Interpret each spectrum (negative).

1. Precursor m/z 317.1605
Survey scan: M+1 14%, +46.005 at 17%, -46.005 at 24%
57.034	26	C3H5O-
59.014	100	C2H3O2-
73.030	14	C3H5O2-
87.009	33	C3H3O3-
99.045	56	C5H7O2-
235.973	16
317.160	34	precursor
-> Composition C15H25O7-; not identified further. Estimated probability 0.92. RT 4.7 min. CE 30.

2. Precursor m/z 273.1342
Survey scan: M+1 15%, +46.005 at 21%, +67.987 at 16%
59.014	68	C2H3O2-
87.009	31	C3H3O3- (C10H18O3 lost)
113.061	23	C6H9O2- (C7H12O4 lost)
169.086	21	C9H13O3- (C4H8O3 lost)
213.077	91	C10H13O5- (C3H8O lost)
273.135	100	precursor
-> Composition C13H21O6-; not identified further. Estimated probability 0.99. RT 4.7 min. CE 30.

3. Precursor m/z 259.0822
59.014	88	C2H3O2-
66.918	19
73.029	24	C3H5O2- (C8H10O5 lost)
87.009	100	C3H3O3- (C8H12O4 lost)
89.030	17
99.045	20	C5H7O2- (C6H8O5 lost)
143.071	29	C7H11O3- (C4H4O4 lost)
-> Composition C11H15O7-; not identified further. Estimated probability 0.99. RT 4.7 min. CE 30.

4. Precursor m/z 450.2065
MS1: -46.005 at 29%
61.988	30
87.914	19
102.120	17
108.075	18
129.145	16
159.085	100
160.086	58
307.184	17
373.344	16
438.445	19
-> Not annotated. RT 4.7 min. CE 30.

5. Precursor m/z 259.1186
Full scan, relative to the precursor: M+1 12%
59.014	41	C2H3O2-
73.030	14	C3H5O2- (C9H14O4 lost)
87.009	74	C3H3O3- (C9H16O3 lost)
259.119	100	precursor
-> Composition C12H19O6-; not identified further. Estimated probability 0.99. RT 4.7 min. CE 30.

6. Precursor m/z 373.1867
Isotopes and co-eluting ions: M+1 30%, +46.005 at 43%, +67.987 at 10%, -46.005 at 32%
57.035	16	C3H5O-
59.014	100	C2H3O2-
87.009	21	C3H3O3-
260.319	14
320.178	16
331.370	15
-> Composition C18H29O8-; not identified further. Estimated probability 0.98. RT 4.7 min. CE 30.

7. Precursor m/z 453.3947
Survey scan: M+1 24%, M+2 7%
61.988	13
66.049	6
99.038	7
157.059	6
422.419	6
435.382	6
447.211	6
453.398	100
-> No annotation. RT 4.7 min. CE 30.

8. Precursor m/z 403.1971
57.035	21	C3H5O-
59.014	100	C2H3O2-
97.066	23	C6H9O-
99.045	19	C5H7O2-
113.061	23	C6H9O2-
321.219	20
403.200	22	precursor
-> Composition C19H31O9-; not identified further. Estimated probability 0.99. RT 4.7 min. CE 30.

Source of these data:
Source: Caenorhabditis elegans
MS platform: Thermo Orbitrap ID-X Tribrid
Preparation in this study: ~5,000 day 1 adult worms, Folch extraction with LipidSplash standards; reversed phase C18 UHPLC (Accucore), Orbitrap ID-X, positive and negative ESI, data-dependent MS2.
Time: day 1 adult
Method: negative mode lipidomics, C18
Medium: NGM plates with OP50, 51 mM NaCl
Genotype: osm-8(dr170) mutant
Material: whole worms (day 1 adults)
Data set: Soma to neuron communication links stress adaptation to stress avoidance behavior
